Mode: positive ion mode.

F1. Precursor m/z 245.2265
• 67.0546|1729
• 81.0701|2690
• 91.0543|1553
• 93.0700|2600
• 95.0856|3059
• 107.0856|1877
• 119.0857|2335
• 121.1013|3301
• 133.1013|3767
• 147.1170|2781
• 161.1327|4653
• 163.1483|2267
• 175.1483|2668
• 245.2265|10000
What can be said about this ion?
Ion formula C18H29+; adduct and structure open. (p = 1.00). RT 7.3 min.
Peak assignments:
245.2265: precursor
175.1483: C13H19+
163.1483: C12H19+
161.1327: C12H17+
147.1170: C11H15+
133.1013: C10H13+
121.1013: C9H13+
119.0857: C9H11+
107.0856: C8H11+
95.0856: C7H11+
93.0700: C7H9+
91.0543: C7H7+
81.0701: C6H9+
67.0546: C5H7+

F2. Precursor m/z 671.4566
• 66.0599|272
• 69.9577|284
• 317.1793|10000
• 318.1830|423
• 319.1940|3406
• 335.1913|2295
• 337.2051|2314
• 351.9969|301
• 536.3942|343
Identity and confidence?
Not annotated. RT 7.3 min.

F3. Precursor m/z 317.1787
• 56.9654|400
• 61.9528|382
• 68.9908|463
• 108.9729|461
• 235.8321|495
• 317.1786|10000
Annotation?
No confident match or formula. RT 7.3 min.

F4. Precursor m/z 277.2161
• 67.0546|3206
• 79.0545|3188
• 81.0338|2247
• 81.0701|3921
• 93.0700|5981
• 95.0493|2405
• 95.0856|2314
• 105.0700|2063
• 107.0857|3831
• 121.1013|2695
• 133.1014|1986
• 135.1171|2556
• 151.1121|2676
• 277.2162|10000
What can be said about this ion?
Ion formula C18H29O2+; adduct and structure open. (p = 1.00). RT 7.4 min.
Peak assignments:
277.2162: precursor
151.1121: C10H15O+
135.1171: C10H15+
133.1014: C10H13+
121.1013: C9H13+
107.0857: C8H11+
105.0700: C8H9+
95.0856: C7H11+
95.0493: C6H7O+
93.0700: C7H9+
81.0701: C6H9+
81.0338: C5H5O+
79.0545: C6H7+
67.0546: C5H7+

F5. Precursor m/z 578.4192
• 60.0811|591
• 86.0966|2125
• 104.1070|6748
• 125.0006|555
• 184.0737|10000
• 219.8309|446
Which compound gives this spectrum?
[M+H]+ of LPC 22:1, C30H60NO7P (rule-based lipid annotation). Double-bond position and branching are not determined. RT 7.5 min.
Peak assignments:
184.0737: C5H15NO4P+
125.0006: C2H6O4P+
104.1070: C5H14NO+
86.0966: C5H12N+
60.0811: C3H10N+

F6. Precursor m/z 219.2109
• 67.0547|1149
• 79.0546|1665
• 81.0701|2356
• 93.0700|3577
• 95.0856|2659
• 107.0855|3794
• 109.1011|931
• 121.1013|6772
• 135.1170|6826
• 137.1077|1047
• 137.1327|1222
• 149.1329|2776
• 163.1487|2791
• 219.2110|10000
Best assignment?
Ion formula C16H27+; adduct and structure open. (p = 1.00). RT 7.5 min.
Peak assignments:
219.2110: precursor
163.1487: C12H19+
149.1329: C11H17+
137.1327: C10H17+
135.1170: C10H15+
121.1013: C9H13+
109.1011: C8H13+
107.0855: C8H11+
95.0856: C7H11+
93.0700: C7H9+
81.0701: C6H9+
79.0546: C6H7+
67.0547: C5H7+

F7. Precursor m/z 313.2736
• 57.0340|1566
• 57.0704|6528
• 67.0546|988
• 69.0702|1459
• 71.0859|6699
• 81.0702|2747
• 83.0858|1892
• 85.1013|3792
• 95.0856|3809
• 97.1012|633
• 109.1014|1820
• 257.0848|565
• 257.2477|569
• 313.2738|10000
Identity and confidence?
Ion formula C19H37O3+; adduct and structure open. Class: Glycerolipids. (p = 1.00). RT 7.6 min.
Peak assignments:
313.2738: precursor
257.2477: C16H33O2+
109.1014: C8H13+
97.1012: C7H13+
95.0856: C7H11+
85.1013: C6H13+
83.0858: C6H11+
81.0702: C6H9+
71.0859: C5H11+
69.0702: C5H9+
67.0546: C5H7+
57.0704: C4H9+
57.0340: C3H5O+

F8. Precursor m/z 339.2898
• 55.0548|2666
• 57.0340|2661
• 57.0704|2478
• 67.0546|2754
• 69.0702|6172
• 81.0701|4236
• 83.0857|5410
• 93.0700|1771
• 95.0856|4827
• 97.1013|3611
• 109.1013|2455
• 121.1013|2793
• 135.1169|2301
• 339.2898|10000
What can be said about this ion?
Ion formula C21H39O3+; adduct and structure open. Class: Glycerolipids. (p = 1.00). RT 7.6 min.
Peak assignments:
339.2898: precursor
135.1169: C10H15+
121.1013: C9H13+
109.1013: C8H13+
97.1013: C7H13+
95.0856: C7H11+
93.0700: C7H9+
83.0857: C6H11+
81.0701: C6H9+
69.0702: C5H9+
67.0546: C5H7+
57.0704: C4H9+
57.0340: C3H5O+
55.0548: C4H7+

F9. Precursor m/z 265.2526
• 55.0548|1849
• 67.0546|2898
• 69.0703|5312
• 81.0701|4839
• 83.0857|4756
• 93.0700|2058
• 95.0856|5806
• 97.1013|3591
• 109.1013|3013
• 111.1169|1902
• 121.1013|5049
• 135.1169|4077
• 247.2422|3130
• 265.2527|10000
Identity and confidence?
Ion formula C18H33O+; adduct and structure open. Class: Fatty Acyls. (p = 1.00). RT 7.6 min.
Peak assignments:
265.2527: precursor
247.2422: C18H31+
135.1169: C10H15+
121.1013: C9H13+
111.1169: C8H15+
109.1013: C8H13+
97.1013: C7H13+
95.0856: C7H11+
93.0700: C7H9+
83.0857: C6H11+
81.0701: C6H9+
69.0703: C5H9+
67.0546: C5H7+
55.0548: C4H7+

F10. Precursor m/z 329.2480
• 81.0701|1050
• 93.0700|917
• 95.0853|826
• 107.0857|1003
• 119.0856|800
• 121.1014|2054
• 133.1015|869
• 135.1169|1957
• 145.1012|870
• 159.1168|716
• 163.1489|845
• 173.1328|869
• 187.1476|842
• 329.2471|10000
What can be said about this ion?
Ion formula C22H33O2+; adduct and structure open. Class: Fatty Acyls. (p = 1.00). RT 7.6 min.
Peak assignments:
329.2471: precursor
187.1476: C14H19+
173.1328: C13H17+
163.1489: C12H19+
159.1168: C12H15+
145.1012: C11H13+
135.1169: C10H15+
133.1015: C10H13+
121.1014: C9H13+
119.0856: C9H11+
107.0857: C8H11+
95.0853: C7H11+
93.0700: C7H9+
81.0701: C6H9+

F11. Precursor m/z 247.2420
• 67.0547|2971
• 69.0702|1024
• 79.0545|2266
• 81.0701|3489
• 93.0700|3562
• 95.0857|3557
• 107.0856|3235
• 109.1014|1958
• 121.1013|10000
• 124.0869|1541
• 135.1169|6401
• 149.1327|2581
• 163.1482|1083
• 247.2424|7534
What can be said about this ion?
Ion formula C18H31+; adduct and structure open. (p = 1.00). RT 7.6 min.
Peak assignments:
247.2424: precursor
163.1482: C12H19+
149.1327: C11H17+
135.1169: C10H15+
121.1013: C9H13+
109.1014: C8H13+
107.0856: C8H11+
95.0857: C7H11+
93.0700: C7H9+
81.0701: C6H9+
79.0545: C6H7+
69.0702: C5H9+
67.0547: C5H7+

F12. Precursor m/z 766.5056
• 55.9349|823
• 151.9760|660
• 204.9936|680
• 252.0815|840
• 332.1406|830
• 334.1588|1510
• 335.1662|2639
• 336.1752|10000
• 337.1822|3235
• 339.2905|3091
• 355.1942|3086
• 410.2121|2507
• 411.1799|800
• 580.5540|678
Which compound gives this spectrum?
Not annotated. RT 7.6 min.

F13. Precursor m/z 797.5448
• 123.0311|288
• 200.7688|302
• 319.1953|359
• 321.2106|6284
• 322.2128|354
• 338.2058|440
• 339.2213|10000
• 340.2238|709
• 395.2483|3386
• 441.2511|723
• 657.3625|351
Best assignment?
Unknown. RT 7.6 min.

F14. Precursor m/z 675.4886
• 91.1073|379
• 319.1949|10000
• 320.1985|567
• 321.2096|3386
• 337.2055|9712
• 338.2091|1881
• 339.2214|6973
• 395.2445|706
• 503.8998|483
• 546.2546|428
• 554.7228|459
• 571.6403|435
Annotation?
Not annotated. RT 7.7 min.

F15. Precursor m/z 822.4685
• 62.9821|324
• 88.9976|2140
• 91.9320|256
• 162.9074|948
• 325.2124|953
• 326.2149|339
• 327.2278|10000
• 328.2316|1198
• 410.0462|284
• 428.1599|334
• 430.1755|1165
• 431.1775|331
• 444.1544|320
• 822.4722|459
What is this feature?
No annotation. RT 7.7 min.

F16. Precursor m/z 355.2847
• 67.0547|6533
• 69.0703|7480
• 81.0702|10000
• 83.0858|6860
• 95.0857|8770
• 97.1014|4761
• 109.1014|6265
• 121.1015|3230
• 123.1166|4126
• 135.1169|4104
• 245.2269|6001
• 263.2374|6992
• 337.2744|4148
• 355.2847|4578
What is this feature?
Tentative: MG 18:2 (C21H38O4, [M+H]+). Belongs to monoacylglycerol. RT 7.7 min.
Peak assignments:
355.2847: precursor
337.2744: C21H37O3+
263.2374: C18H31O+
245.2269: C18H29+
135.1169: C10H15+
123.1166: C9H15+
121.1015: C9H13+
109.1014: C8H13+
97.1014: C7H13+
95.0857: C7H11+
83.0858: C6H11+
81.0702: C6H9+

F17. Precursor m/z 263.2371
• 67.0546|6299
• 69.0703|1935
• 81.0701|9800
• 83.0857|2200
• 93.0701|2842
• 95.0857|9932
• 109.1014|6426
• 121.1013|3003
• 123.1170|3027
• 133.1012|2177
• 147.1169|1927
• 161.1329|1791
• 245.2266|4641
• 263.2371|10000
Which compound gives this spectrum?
Ion formula C18H31O+; adduct and structure open. Class: Fatty Acyls. (p = 1.00). RT 7.8 min.
Peak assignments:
263.2371: precursor
245.2266: C18H29+
161.1329: C12H17+
147.1169: C11H15+
133.1012: C10H13+
123.1170: C9H15+
121.1013: C9H13+
109.1014: C8H13+
95.0857: C7H11+
93.0701: C7H9+
83.0857: C6H11+
81.0701: C6H9+
69.0703: C5H9+
67.0546: C5H7+

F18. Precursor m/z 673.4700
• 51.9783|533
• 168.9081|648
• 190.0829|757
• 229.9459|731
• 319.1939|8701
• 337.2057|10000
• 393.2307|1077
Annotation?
Not annotated. RT 7.8 min.

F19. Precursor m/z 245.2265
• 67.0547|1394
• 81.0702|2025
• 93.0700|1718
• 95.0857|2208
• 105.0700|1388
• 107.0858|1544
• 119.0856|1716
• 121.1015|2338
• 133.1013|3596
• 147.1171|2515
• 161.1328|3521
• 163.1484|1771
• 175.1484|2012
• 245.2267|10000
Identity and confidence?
Ion formula C18H29+; adduct and structure open. (p = 1.00). RT 7.8 min.
Peak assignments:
245.2267: precursor
175.1484: C13H19+
163.1484: C12H19+
161.1328: C12H17+
147.1171: C11H15+
133.1013: C10H13+
121.1015: C9H13+
119.0856: C9H11+
107.0858: C8H11+
105.0700: C8H9+
95.0857: C7H11+
93.0700: C7H9+
81.0702: C6H9+
67.0547: C5H7+

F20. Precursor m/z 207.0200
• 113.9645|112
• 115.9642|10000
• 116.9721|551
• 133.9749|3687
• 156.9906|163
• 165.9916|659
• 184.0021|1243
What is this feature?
No confident match or formula. RT 8.0 min.

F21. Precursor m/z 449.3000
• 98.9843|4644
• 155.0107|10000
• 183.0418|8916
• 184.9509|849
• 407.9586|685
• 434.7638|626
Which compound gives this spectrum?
No confident match or formula. RT 8.1 min.

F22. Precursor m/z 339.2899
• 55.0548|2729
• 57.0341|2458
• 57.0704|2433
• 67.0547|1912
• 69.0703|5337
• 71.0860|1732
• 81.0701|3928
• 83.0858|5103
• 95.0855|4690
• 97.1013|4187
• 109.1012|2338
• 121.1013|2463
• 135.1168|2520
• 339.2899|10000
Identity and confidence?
Likely formula C21H40O4 ([M+H-H2O]+, ion C21H39O3+). Class: Glycerolipids. (p = 0.97). RT 8.3 min.
Peak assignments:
339.2899: precursor
135.1168: C10H15+
121.1013: C9H13+
109.1012: C8H13+
97.1013: C7H13+
95.0855: C7H11+
83.0858: C6H11+
81.0701: C6H9+
71.0860: C5H11+
69.0703: C5H9+
67.0547: C5H7+
57.0704: C4H9+
57.0341: C3H5O+
55.0548: C4H7+

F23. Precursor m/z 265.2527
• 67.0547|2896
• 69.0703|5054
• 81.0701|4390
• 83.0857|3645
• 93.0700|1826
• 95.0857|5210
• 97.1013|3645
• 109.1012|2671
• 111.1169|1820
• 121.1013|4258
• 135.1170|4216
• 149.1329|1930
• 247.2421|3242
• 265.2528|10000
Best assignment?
FA 18:1, C18H34O2, [M+H-H2O]+ (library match). The chain is known only by its carbons and double bonds. Belongs to fatty acid. RT 8.3 min.
Peak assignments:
265.2528: precursor
247.2421: C18H31+
149.1329: C11H17+
135.1170: C10H15+
121.1013: C9H13+
111.1169: C8H15+
109.1012: C8H13+
97.1013: C7H13+
95.0857: C7H11+
93.0700: C7H9+
83.0857: C6H11+
81.0701: C6H9+
69.0703: C5H9+
67.0547: C5H7+

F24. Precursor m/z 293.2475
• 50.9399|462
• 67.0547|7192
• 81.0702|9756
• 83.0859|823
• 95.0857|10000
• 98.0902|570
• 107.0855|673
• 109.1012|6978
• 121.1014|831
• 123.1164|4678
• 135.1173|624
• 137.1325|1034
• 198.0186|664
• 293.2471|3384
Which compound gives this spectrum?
Ion formula C19H33O2+; adduct and structure open. Class: Fatty Acyls. (p = 1.00). RT 8.3 min.
Peak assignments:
293.2471: precursor
137.1325: C10H17+
135.1173: C10H15+
123.1164: C9H15+
121.1014: C9H13+
109.1012: C8H13+
107.0855: C8H11+
95.0857: C7H11+
83.0859: C6H11+
81.0702: C6H9+
67.0547: C5H7+

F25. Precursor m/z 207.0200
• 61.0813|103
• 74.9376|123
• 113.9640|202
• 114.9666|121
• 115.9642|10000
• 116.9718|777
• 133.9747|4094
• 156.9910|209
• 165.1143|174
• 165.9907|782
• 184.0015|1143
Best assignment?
Unknown. RT 8.5 min.

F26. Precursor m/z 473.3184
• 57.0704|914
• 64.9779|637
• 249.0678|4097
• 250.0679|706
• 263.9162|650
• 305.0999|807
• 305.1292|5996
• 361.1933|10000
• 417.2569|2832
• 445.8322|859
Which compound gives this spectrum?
Likely formula C29H45O3P ([M+H]+, ion C29H46O3P+). Class: Benzene and substituted derivatives. (p = 0.91). RT 8.9 min.
Peak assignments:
417.2569: C25H38O3P+
361.1933: C21H30O3P+
249.0678: C13H14O3P+
57.0704: C4H9+
Chance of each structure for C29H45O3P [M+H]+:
CC(C)(C)c1ccc(OP(C)(=O)Oc2ccc(C(C)(C)C)cc2C(C)(C)C)c(C(C)(C)C)c1: 25%
bis(2,4-ditert-butylphenyl) methyl phosphite, COP(Oc1ccc(C(C)(C)C)cc1C(C)(C)C)Oc1ccc(C(C)(C)C)cc1C(C)(C)C: 14%
Cc1cc(C(C)(C)C)c(OP(O)Oc2ccc(C(C)(C)C)cc2C(C)(C)C)c(C(C)(C)C)c1: 11%
other: 50%

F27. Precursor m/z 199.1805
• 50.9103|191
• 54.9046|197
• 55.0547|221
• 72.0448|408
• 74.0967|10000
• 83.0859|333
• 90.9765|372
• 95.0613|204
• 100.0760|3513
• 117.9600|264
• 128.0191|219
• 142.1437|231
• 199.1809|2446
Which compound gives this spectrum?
Likely formula C11H22N2O ([M+H]+, ion C11H23N2O+). Class: Organic carbonic acids and derivatives. (p = 0.95). RT 8.9 min.
Peak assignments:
199.1809: precursor
100.0760: C5H10NO+
74.0967: C4H12N+
72.0448: C3H6NO+
Chance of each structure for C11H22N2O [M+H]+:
3-cyclohexyl-1,1-diethylurea, CCN(CC)C(=O)NC1CCCCC1: 20%
other: 80%

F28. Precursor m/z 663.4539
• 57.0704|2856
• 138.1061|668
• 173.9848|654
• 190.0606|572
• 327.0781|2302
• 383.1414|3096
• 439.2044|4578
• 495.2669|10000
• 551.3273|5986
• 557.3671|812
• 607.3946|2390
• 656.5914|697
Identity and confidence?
[M+H]+ of C42H63O4P. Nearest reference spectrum Tris(2,4-di-tert-butylphenyl)phosphate, CC(C)(C)c1ccc(OP(=O)(Oc2ccc(C(C)(C)C)cc2C(C)(C)C)Oc2ccc(C(C)(C)C)cc2C(C)(C)C)c(C(C)(C)C)c1; the fit is partial, so an isomer is as likely. Class: Organic acids and derivatives > Organic phosphoric acids and derivatives. RT 10.3 min.
Peak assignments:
551.3273: C34H48O4P+
495.2669: C30H40O4P+
439.2044: C26H32O4P+
383.1414: C22H24O4P+

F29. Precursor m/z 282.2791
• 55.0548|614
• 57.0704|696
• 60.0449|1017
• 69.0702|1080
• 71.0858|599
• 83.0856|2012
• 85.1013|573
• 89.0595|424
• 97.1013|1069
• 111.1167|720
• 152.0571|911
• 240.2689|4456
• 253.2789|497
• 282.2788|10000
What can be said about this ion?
Ion formula C18H36NO+; adduct and structure open. (p = 1.00). RT 11.7 min.
Peak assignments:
282.2788: precursor
240.2689: C16H34N+
111.1167: C8H15+
97.1013: C7H13+
85.1013: C6H13+
83.0856: C6H11+
71.0858: C5H11+
69.0702: C5H9+
60.0449: C2H6NO+
57.0704: C4H9+
55.0548: C4H7+
Chance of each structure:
N-[(E)-hexadec-2-enyl]acetamide, CCCCCCCCCCCCCC=CCNC(C)=O as [M+H]+: 44%
N-[(2S,3R)-3-hydroxyhexadecan-2-yl]acetamide, CCCCCCCCCCCCCC(O)C(C)NC(C)=O as [M+H-H2O]+: 8%
other: 48%

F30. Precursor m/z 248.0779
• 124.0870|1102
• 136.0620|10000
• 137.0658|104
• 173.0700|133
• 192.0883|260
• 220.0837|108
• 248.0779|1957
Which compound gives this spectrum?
Tentative composition C10H10N5O3+. (p = 0.58). RT 11.7 min.
Peak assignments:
248.0779: precursor
136.0620: C5H6N5+

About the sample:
Species: Mus musculus
MS platform: Q Exactive
Material: colon
Extract: methanol-water (1:1)
Method: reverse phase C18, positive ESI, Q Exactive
Study: ABX 3D Mouse Plates 1-16
MassIVE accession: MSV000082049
